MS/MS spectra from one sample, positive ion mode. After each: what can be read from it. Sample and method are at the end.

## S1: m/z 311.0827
pico 79.054 intens. 41
pico 80.050 intens. 75 (C5H6N+)
pico 81.053 intens. 45
pico 85.030 intens. 68
pico 89.073 intens. 36
pico 92.050 intens. 999 (C6H6N+ (piece *c1ccc(N)cc1))
pico 93.054 intens. 72
pico 98.048 intens. 43
pico 99.058 intens. 41
pico 105.044 intens. 49
pico 108.045 intens. 748 (C6H6NO+)
pico 109.045 intens. 31
pico 110.036 intens. 79
pico 110.061 intens. 85
pico 120.055 intens. 48
pico 124.052 intens. 37
pico 125.058 intens. 50
pico 127.048 intens. 113
pico 141.057 intens. 105 (C10H7N+•)
pico 154.063 intens. 266 (C8H10O3+•)
pico 155.069 intens. 67 (C8H11O3+)
pico 156.013 intens. 229
pico 156.077 intens. 841 (C6H10N3O2+ (piece *Nc1cc(OC)nc(OC)n1))
pico 157.082 intens. 80
pico 173.060 intens. 184
pico 174.065 intens. 33
pico 218.023 intens. 112 (C6H8N3O4S+ (piece *S(=O)(=O)Nc1cc(OC)nc(OC)n1))
pico 230.082 intens. 39
pico 245.103 intens. 121 (C12H13N4O2+)
pico 311.082 intens. 513 (C12H15N4O4S+ (precursor))
Interpretation: Putatively Sulfadimethoxine (C12H14N4O4S, [M+H]+): COc1cc(NS(=O)(=O)c2ccc(N)cc2)nc(OC)n1 Stereochemistry is not determined. Belongs to Benzene and substituted derivatives. Observed at 2.6 min.

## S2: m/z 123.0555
pico 78.033 intens. 268 (C5H4N+)
pico 80.048 intens. 999 (C5H6N+)
pico 95.050 intens. 116
pico 95.085 intens. 130
pico 96.031 intens. 177 (C4H4N2O+•)
pico 106.026 intens. 94
pico 123.054 intens. 746 (C6H7N2O+ (precursor))
Interpretation: Nicotinamide, NC(=O)c1cccnc1 or a close isomer (C6H6N2O, [M+H]+). Class: Pyridines and derivatives. Observed at 2.7 min.
Structure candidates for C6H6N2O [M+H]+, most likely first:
  Nicotinamide, NC(=O)c1cccnc1, p=0.48
  not listed, p=0.52

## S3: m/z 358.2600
pico 79.052 intens. 92
pico 81.069 intens. 128 (C6H9+)
pico 82.065 intens. 37
pico 83.085 intens. 42 (C6H11+)
pico 84.082 intens. 32
pico 85.029 intens. 999 (C4H5O2+)
pico 86.036 intens. 46
pico 91.056 intens. 50
pico 92.049 intens. 33
pico 93.070 intens. 62 (C7H9+)
pico 95.086 intens. 196 (C7H11+)
pico 103.055 intens. 33
pico 107.050 intens. 36
pico 109.066 intens. 63 (C7H9O+)
pico 111.047 intens. 48
pico 118.071 intens. 30
pico 122.056 intens. 30
pico 130.079 intens. 57
pico 134.085 intens. 32
pico 137.087 intens. 30
pico 137.132 intens. 49 (C10H17+)
pico 143.086 intens. 57 (C11H11+)
pico 144.102 intens. 115 (C7H14NO2+)
pico 145.050 intens. 49 (C6H9O4+)
pico 154.079 intens. 35
pico 157.097 intens. 33
pico 161.134 intens. 32
pico 162.107 intens. 49
pico 167.082 intens. 54
pico 169.073 intens. 43
pico 187.150 intens. 30
pico 193.126 intens. 36
pico 204.040 intens. 51
pico 204.088 intens. 34
pico 226.100 intens. 33
pico 358.256 intens. 337 (C19H36NO5+ (precursor))
Interpretation: Lipid: CAR 12:1;O (C19H35NO5, [M+H]+). Observed at 2.7 min.

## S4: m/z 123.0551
pico 78.033 intens. 140 (C5H4N+)
pico 80.049 intens. 916 (C5H6N+)
pico 96.044 intens. 91 (C5H6NO+)
pico 121.041 intens. 42
pico 123.055 intens. 999 (C6H7N2O+ (precursor))
Interpretation: The ion is C6H7N2O+. Class: Pyridines and derivatives. Observed at 2.9 min.

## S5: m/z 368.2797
pico 75.043 intens. 42
pico 79.055 intens. 221 (C6H7+)
pico 80.056 intens. 53
pico 81.070 intens. 257 (C6H9+)
pico 83.053 intens. 50
pico 85.028 intens. 999 (C4H5O2+)
pico 85.065 intens. 47 (C5H9O+)
pico 87.047 intens. 80
pico 91.055 intens. 201 (C7H7+)
pico 93.070 intens. 183 (C7H9+)
pico 94.069 intens. 65
pico 95.083 intens. 88
pico 105.045 intens. 83
pico 105.070 intens. 191 (C8H9+)
pico 107.048 intens. 65 (C7H7O+)
pico 109.104 intens. 48
pico 117.069 intens. 109
pico 119.057 intens. 55
pico 119.087 intens. 150
pico 121.063 intens. 47
pico 128.062 intens. 62
pico 129.073 intens. 85
pico 131.086 intens. 56 (C10H11+)
pico 133.064 intens. 65 (C9H9O+)
pico 143.085 intens. 49 (C11H11+)
pico 144.059 intens. 43
pico 145.104 intens. 65
pico 151.115 intens. 62
pico 159.114 intens. 79
pico 165.128 intens. 50 (C11H17O+)
pico 177.133 intens. 43
pico 241.143 intens. 95 (C13H21O4+)
pico 276.231 intens. 45 (C18H30NO+)
pico 308.261 intens. 163
pico 349.242 intens. 47
pico 368.281 intens. 587 (C21H38NO4+ (precursor))
Interpretation: The ion is C21H38NO4+. Observed at 2.9 min.

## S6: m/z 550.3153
pico 86.096 intens. 686 (C5H12N+)
pico 87.099 intens. 31
pico 98.985 intens. 84 (H4O4P+)
pico 104.107 intens. 418 (C5H14NO+)
pico 125.000 intens. 574 (C2H6O4P+)
pico 166.062 intens. 47 (C5H13NO3P+)
pico 184.073 intens. 999 (C5H15NO4P+)
pico 185.075 intens. 73
pico 550.315 intens. 48 (C26H49NO9P+ (precursor))
Interpretation: The ion is C26H49NO9P+. Observed at 2.9 min.

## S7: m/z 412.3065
pico 79.054 intens. 114 (C6H7+)
pico 81.034 intens. 67 (C5H5O+)
pico 81.071 intens. 118 (C6H9+)
pico 83.082 intens. 32
pico 84.081 intens. 80 (C5H10N+)
pico 85.028 intens. 999 (C4H5O2+)
pico 86.032 intens. 41
pico 91.054 intens. 99 (C7H7+)
pico 93.069 intens. 102 (C7H9+)
pico 94.072 intens. 41
pico 95.086 intens. 60 (C7H11+)
pico 97.064 intens. 39
pico 103.039 intens. 33
pico 105.043 intens. 72
pico 105.070 intens. 62 (C8H9+)
pico 117.068 intens. 49
pico 119.084 intens. 56
pico 128.065 intens. 39
pico 129.074 intens. 35
pico 131.086 intens. 64 (C10H11+)
pico 144.101 intens. 60
pico 149.092 intens. 42
pico 155.085 intens. 31
pico 412.305 intens. 260 (C23H42NO5+ (precursor))
Interpretation: Lipid: CAR 16:2;O (C23H41NO5, [M+H]+). Observed at 3.0 min.

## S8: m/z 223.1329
pico 79.053 intens. 464 (C6H7+)
pico 80.058 intens. 98
pico 81.068 intens. 343
pico 83.050 intens. 281
pico 85.029 intens. 109
pico 91.053 intens. 757 (C7H7+)
pico 93.068 intens. 160
pico 95.050 intens. 730 (C6H7O+)
pico 97.062 intens. 98
pico 99.082 intens. 92
pico 103.054 intens. 142 (C8H7+)
pico 105.070 intens. 999 (C8H9+)
pico 106.080 intens. 109
pico 107.047 intens. 281
pico 107.087 intens. 118
pico 115.054 intens. 103 (C9H7+)
pico 116.033 intens. 115
pico 116.062 intens. 319 (C9H8+•)
pico 117.071 intens. 86
pico 121.064 intens. 80 (C8H9O+)
pico 121.103 intens. 124
pico 129.070 intens. 207 (C10H9+)
pico 130.079 intens. 230
pico 131.057 intens. 92
pico 132.087 intens. 236
pico 133.068 intens. 177
pico 135.042 intens. 89
pico 149.095 intens. 210
pico 150.105 intens. 100 (C10H14O+•)
pico 155.059 intens. 80
pico 165.093 intens. 121
pico 170.032 intens. 106
pico 191.059 intens. 106
pico 191.099 intens. 83
pico 193.094 intens. 89
pico 205.146 intens. 103
Interpretation: The ion is C13H19O3+. Observed at 3.0 min.

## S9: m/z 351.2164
pico 79.055 intens. 946 (C6H7+)
pico 81.034 intens. 272 (C5H5O+)
pico 81.069 intens. 311 (C6H9+)
pico 83.049 intens. 260 (C5H7O+)
pico 91.054 intens. 999 (C7H7+)
pico 93.070 intens. 892 (C7H9+)
pico 95.048 intens. 143 (C6H7O+)
pico 95.085 intens. 220 (C7H11+)
pico 105.045 intens. 432
pico 105.071 intens. 691 (C8H9+)
pico 107.047 intens. 204
pico 107.085 intens. 185 (C8H11+)
pico 115.054 intens. 161 (C9H7+)
pico 117.070 intens. 596 (C9H9+)
pico 119.051 intens. 165
pico 119.085 intens. 439 (C9H11+)
pico 121.065 intens. 207 (C8H9O+)
pico 128.062 intens. 153 (C10H8+•)
pico 129.070 intens. 521 (C10H9+)
pico 131.085 intens. 200 (C10H11+)
pico 133.063 intens. 141
pico 141.066 intens. 147
pico 142.076 intens. 152
pico 143.085 intens. 205 (C11H11+)
pico 145.064 intens. 151 (C10H9O+)
pico 145.103 intens. 185
pico 147.080 intens. 213 (C10H11O+)
pico 156.091 intens. 192
pico 157.102 intens. 139 (C12H13+)
pico 159.081 intens. 187 (C11H11O+)
pico 165.068 intens. 139
pico 171.082 intens. 196
pico 173.098 intens. 140
pico 294.245 intens. 279
pico 315.199 intens. 180
pico 351.219 intens. 281 (C20H31O5+ (precursor))
Interpretation: Ion C20H31O5+, likely [M+H]+ of C20H30O5; structure open. Observed at 3.0 min.

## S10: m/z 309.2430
pico 77.037 intens. 105
pico 79.054 intens. 999 (C6H7+)
pico 80.057 intens. 165
pico 81.033 intens. 452 (C5H5O+)
pico 81.071 intens. 778 (C6H9+)
pico 83.050 intens. 253 (C5H7O+)
pico 83.085 intens. 115 (C6H11+)
pico 86.069 intens. 105
pico 91.054 intens. 672 (C7H7+)
pico 92.050 intens. 490
pico 93.070 intens. 447 (C7H9+)
pico 95.048 intens. 319
pico 95.086 intens. 387 (C7H11+)
pico 97.064 intens. 219 (C6H9O+)
pico 105.043 intens. 137
pico 105.071 intens. 240 (C8H9+)
pico 107.050 intens. 371 (C7H7O+)
pico 107.086 intens. 220 (C8H11+)
pico 108.046 intens. 325
pico 110.061 intens. 104
pico 117.070 intens. 452 (C9H9+)
pico 119.085 intens. 201 (C9H11+)
pico 121.065 intens. 380 (C8H9O+)
pico 121.101 intens. 239 (C9H13+)
pico 125.094 intens. 123
pico 129.067 intens. 167
pico 131.086 intens. 265 (C10H11+)
pico 133.098 intens. 115
pico 145.099 intens. 133
pico 154.062 intens. 95
pico 156.009 intens. 117
pico 156.076 intens. 521
pico 161.134 intens. 101
pico 163.110 intens. 175
pico 165.127 intens. 261 (C11H17O+)
pico 277.214 intens. 520 (C18H29O2+)
Interpretation: The ion is C19H33O3+. Observed at 3.0 min.

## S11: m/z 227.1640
pico 79.055 intens. 334 (C6H7+)
pico 80.059 intens. 162
pico 81.070 intens. 999 (C6H9+)
pico 83.051 intens. 83
pico 91.054 intens. 557 (C7H7+)
pico 92.060 intens. 110
pico 92.948 intens. 81
pico 95.081 intens. 71
pico 96.086 intens. 98
pico 97.064 intens. 165 (C6H9O+)
pico 103.062 intens. 93
pico 105.046 intens. 128
pico 105.070 intens. 123 (C8H9+)
pico 106.979 intens. 133
pico 109.067 intens. 101
pico 109.102 intens. 172
pico 116.970 intens. 81
pico 117.068 intens. 150
pico 121.105 intens. 101
pico 125.099 intens. 140
pico 129.070 intens. 167 (C10H9+)
pico 131.092 intens. 118
pico 133.096 intens. 91
pico 135.087 intens. 147
pico 135.117 intens. 76 (C10H15+)
pico 136.081 intens. 76
pico 141.075 intens. 123
pico 142.038 intens. 91
pico 157.110 intens. 113
pico 158.019 intens. 79
pico 159.117 intens. 106 (C12H15+)
pico 159.973 intens. 101
pico 159.996 intens. 69
pico 177.056 intens. 88
pico 184.210 intens. 110
pico 211.049 intens. 83
Interpretation: The ion is C13H23O3+. Observed at 3.0 min.

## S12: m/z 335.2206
pico 77.038 intens. 151 (C6H5+)
pico 79.054 intens. 999 (C6H7+)
pico 80.056 intens. 105
pico 81.033 intens. 166 (C5H5O+)
pico 81.070 intens. 254 (C6H9+)
pico 91.054 intens. 847 (C7H7+)
pico 92.059 intens. 112
pico 93.069 intens. 299 (C7H9+)
pico 95.049 intens. 256 (C6H7O+)
pico 95.085 intens. 128 (C7H11+)
pico 97.063 intens. 101
pico 105.044 intens. 446
pico 105.070 intens. 428 (C8H9+)
pico 107.049 intens. 843 (C7H7O+)
pico 107.083 intens. 95
pico 108.050 intens. 89
pico 109.063 intens. 105
pico 115.054 intens. 152 (C9H7+)
pico 117.070 intens. 432 (C9H9+)
pico 118.074 intens. 103
pico 119.084 intens. 322
pico 121.065 intens. 184 (C8H9O+)
pico 128.063 intens. 390 (C10H8+•)
pico 129.071 intens. 240 (C10H9+)
pico 130.081 intens. 106
pico 131.084 intens. 91
pico 141.071 intens. 109
pico 142.080 intens. 117
pico 143.085 intens. 157 (C11H11+)
pico 145.068 intens. 166
pico 145.100 intens. 132
pico 147.080 intens. 179 (C10H11O+)
pico 155.061 intens. 103
pico 161.097 intens. 330 (C11H13O+)
pico 163.111 intens. 117 (C11H15O+)
pico 171.079 intens. 91 (C12H11O+)
Interpretation: The ion is C20H31O4+. Observed at 3.0 min.

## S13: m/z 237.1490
pico 79.053 intens. 421 (C6H7+)
pico 81.069 intens. 300 (C6H9+)
pico 83.048 intens. 198 (C5H7O+)
pico 88.992 intens. 87
pico 91.054 intens. 999 (C7H7+)
pico 93.069 intens. 106 (C7H9+)
pico 95.050 intens. 371 (C6H7O+)
pico 95.086 intens. 215 (C7H11+)
pico 97.066 intens. 217 (C6H9O+)
pico 103.053 intens. 93
pico 105.034 intens. 74 (C7H5O+)
pico 105.047 intens. 139
pico 105.073 intens. 271
pico 115.054 intens. 124 (C9H7+)
pico 116.061 intens. 87
pico 117.070 intens. 508 (C9H9+)
pico 119.086 intens. 330 (C9H11+)
pico 120.060 intens. 91
pico 121.067 intens. 254
pico 122.070 intens. 250
pico 128.060 intens. 135
pico 129.067 intens. 248
pico 130.077 intens. 176 (C10H10+•)
pico 131.087 intens. 165
pico 135.084 intens. 80
pico 135.117 intens. 191 (C10H15+)
pico 141.070 intens. 76 (C11H9+)
pico 145.104 intens. 382
pico 147.033 intens. 85
pico 147.107 intens. 80
pico 149.099 intens. 89
pico 152.084 intens. 93
pico 154.074 intens. 152
pico 162.100 intens. 93
pico 163.113 intens. 287
pico 164.112 intens. 143
Interpretation: The ion is C14H21O3+. Observed at 3.1 min.

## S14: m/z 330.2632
pico 79.054 intens. 778 (C6H7+)
pico 81.034 intens. 246 (C5H5O+)
pico 81.069 intens. 999 (C6H9+)
pico 83.050 intens. 229 (C5H7O+)
pico 83.085 intens. 702 (C6H11+)
pico 85.028 intens. 111 (C4H5O2+)
pico 91.053 intens. 523 (C7H7+)
pico 93.070 intens. 468 (C7H9+)
pico 95.050 intens. 219 (C6H7O+)
pico 95.084 intens. 346
pico 97.101 intens. 520 (C7H13+)
pico 98.981 intens. 209
pico 105.043 intens. 286
pico 105.069 intens. 332
pico 107.086 intens. 523 (C8H11+)
pico 109.100 intens. 195
pico 117.070 intens. 208 (C9H9+)
pico 119.086 intens. 237 (C9H11+)
pico 121.062 intens. 132
pico 122.065 intens. 106
pico 125.095 intens. 277
pico 129.070 intens. 200 (C10H9+)
pico 131.084 intens. 246
pico 133.101 intens. 177 (C10H13+)
pico 135.079 intens. 186
pico 141.065 intens. 105
pico 151.113 intens. 185 (C10H15O+)
pico 154.079 intens. 115
pico 155.087 intens. 183
pico 157.100 intens. 114
pico 159.117 intens. 112 (C12H15+)
pico 163.148 intens. 117 (C12H19+)
pico 167.084 intens. 237
pico 184.088 intens. 109
pico 189.113 intens. 163 (C9H17O4+)
pico 277.222 intens. 146
Interpretation: Ion C18H36NO4+, likely [M+NH4]+ of C18H32O4; structure open. Observed at 3.1 min.

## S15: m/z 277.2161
pico 77.038 intens. 75 (C6H5+)
pico 79.055 intens. 999 (C6H7+)
pico 80.059 intens. 180
pico 81.035 intens. 232
pico 81.070 intens. 737 (C6H9+)
pico 82.037 intens. 80
pico 83.052 intens. 77
pico 85.062 intens. 119
pico 91.054 intens. 605 (C7H7+)
pico 92.059 intens. 107
pico 93.071 intens. 176 (C7H9+)
pico 94.045 intens. 92
pico 94.076 intens. 96
pico 95.049 intens. 255 (C6H7O+)
pico 95.085 intens. 243 (C7H11+)
pico 105.043 intens. 218
pico 105.070 intens. 461 (C8H9+)
pico 107.050 intens. 203
pico 107.086 intens. 276 (C8H11+)
pico 109.098 intens. 92
pico 110.100 intens. 105
pico 117.069 intens. 149 (C9H9+)
pico 119.086 intens. 199 (C9H11+)
pico 128.061 intens. 80
pico 129.069 intens. 105
pico 131.086 intens. 186 (C10H11+)
pico 134.072 intens. 92
pico 141.055 intens. 73
pico 151.111 intens. 124 (C10H15O+)
pico 159.111 intens. 94
pico 163.110 intens. 151
pico 175.116 intens. 100
pico 179.926 intens. 86
pico 190.940 intens. 80
pico 215.151 intens. 115
pico 277.218 intens. 224 (C18H29O2+ (precursor))
Interpretation: The ion is C18H29O2+. Observed at 3.1 min.

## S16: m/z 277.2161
pico 77.036 intens. 75
pico 79.054 intens. 999 (C6H7+)
pico 81.035 intens. 118
pico 81.069 intens. 640 (C6H9+)
pico 83.047 intens. 104
pico 91.054 intens. 456 (C7H7+)
pico 93.069 intens. 724 (C7H9+)
pico 95.049 intens. 129 (C6H7O+)
pico 95.084 intens. 248
pico 101.062 intens. 71
pico 103.056 intens. 82
pico 105.043 intens. 509
pico 105.070 intens. 307 (C8H9+)
pico 107.089 intens. 147
pico 109.062 intens. 100
pico 117.070 intens. 148 (C9H9+)
pico 119.084 intens. 84
pico 121.103 intens. 148
pico 123.084 intens. 88
pico 125.060 intens. 86 (C7H9O2+)
pico 129.070 intens. 86 (C10H9+)
pico 131.082 intens. 125
pico 133.101 intens. 116 (C10H13+)
pico 135.080 intens. 102 (C9H11O+)
pico 147.116 intens. 102 (C11H15+)
pico 149.134 intens. 102
pico 151.112 intens. 147 (C10H15O+)
pico 162.138 intens. 77
pico 163.111 intens. 341 (C11H15O+)
pico 173.129 intens. 105
pico 175.112 intens. 82 (C12H15O+)
pico 187.155 intens. 79
pico 217.197 intens. 97
pico 218.115 intens. 79
pico 259.205 intens. 136 (C18H27O+)
pico 277.218 intens. 649 (C18H29O2+ (precursor))
Interpretation: The ion is C18H29O2+. Observed at 3.2 min.

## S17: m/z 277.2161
pico 77.039 intens. 166 (C6H5+)
pico 79.054 intens. 999 (C6H7+)
pico 81.031 intens. 74
pico 81.070 intens. 513 (C6H9+)
pico 83.049 intens. 117 (C5H7O+)
pico 83.087 intens. 71
pico 91.054 intens. 491 (C7H7+)
pico 92.054 intens. 57
pico 93.070 intens. 586 (C7H9+)
pico 95.048 intens. 146 (C6H7O+)
pico 95.086 intens. 272 (C7H11+)
pico 96.089 intens. 57
pico 105.044 intens. 238
pico 105.070 intens. 273 (C8H9+)
pico 106.047 intens. 78
pico 107.049 intens. 56 (C7H7O+)
pico 107.085 intens. 116 (C8H11+)
pico 109.067 intens. 107
pico 117.068 intens. 91
pico 118.072 intens. 58
pico 119.060 intens. 69
pico 119.085 intens. 239 (C9H11+)
pico 121.101 intens. 85 (C9H13+)
pico 129.069 intens. 240
pico 131.085 intens. 109 (C10H11+)
pico 133.067 intens. 51
pico 133.099 intens. 80
pico 135.119 intens. 109
pico 141.073 intens. 81
pico 147.117 intens. 160 (C11H15+)
pico 151.111 intens. 182
pico 159.081 intens. 62
pico 161.138 intens. 51
pico 163.107 intens. 62
pico 259.212 intens. 72
pico 277.216 intens. 305 (C18H29O2+ (precursor))
Interpretation: The ion is C18H29O2+. Observed at 3.2 min.

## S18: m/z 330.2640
pico 77.039 intens. 84 (C6H5+)
pico 79.053 intens. 474 (C6H7+)
pico 81.069 intens. 999 (C6H9+)
pico 83.049 intens. 204 (C5H7O+)
pico 83.085 intens. 325 (C6H11+)
pico 91.054 intens. 719 (C7H7+)
pico 92.059 intens. 64
pico 93.071 intens. 270
pico 95.049 intens. 197 (C6H7O+)
pico 95.084 intens. 328
pico 97.062 intens. 71
pico 97.101 intens. 151 (C7H13+)
pico 105.045 intens. 247
pico 105.071 intens. 298
pico 107.051 intens. 105
pico 107.086 intens. 218 (C8H11+)
pico 109.067 intens. 93
pico 109.100 intens. 109 (C8H13+)
pico 117.070 intens. 183 (C9H9+)
pico 119.085 intens. 156 (C9H11+)
pico 121.101 intens. 132 (C9H13+)
pico 125.095 intens. 125
pico 131.085 intens. 154 (C10H11+)
pico 135.114 intens. 92
pico 141.070 intens. 132 (C11H9+)
pico 143.085 intens. 76 (C11H11+)
pico 145.100 intens. 67
pico 147.077 intens. 70
pico 147.113 intens. 89
pico 149.132 intens. 76 (C11H17+)
pico 155.061 intens. 87
pico 155.086 intens. 136 (C12H11+)
pico 169.101 intens. 67 (C13H13+)
pico 171.102 intens. 135 (C9H15O3+)
pico 259.206 intens. 70 (C18H27O+)
pico 277.214 intens. 139 (C18H29O2+)
Interpretation: Ion C18H36NO4+, likely [M+NH4]+ of C18H32O4; structure open. Observed at 3.2 min.

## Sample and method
Species: Mus musculus
Instrument: maXis
Material: heart tissue
Health: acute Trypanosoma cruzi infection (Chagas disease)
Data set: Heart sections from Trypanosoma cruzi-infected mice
